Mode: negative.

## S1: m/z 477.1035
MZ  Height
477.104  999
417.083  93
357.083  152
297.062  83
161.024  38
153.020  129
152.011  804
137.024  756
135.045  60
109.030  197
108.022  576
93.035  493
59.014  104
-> Ion formula C22H21O12-; adduct and structure open. Collision energy 27.5.
Peaks:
- 59.014 = C2H3O2-
- 93.035 = C6H5O-
- 108.022 = C6H4O2-•
- 109.030 = C6H5O2-
- 135.045 = C8H7O2-
- 137.024 = C7H5O3-
- 152.011 = C7H4O4-•
- 153.020 = C7H5O4-
- 161.024 = C9H5O3-
- 297.062 = C13H13O8-
- 417.083 = C20H17O10- (C2H4O2 lost)
- 477.104 = C22H21O12- (precursor)

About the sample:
Organism listed for the study: Canna indica
Acquired on: Q Exactive
Dataset: Reference metabolome of Canna indica, several tissues, redundant spectra removed
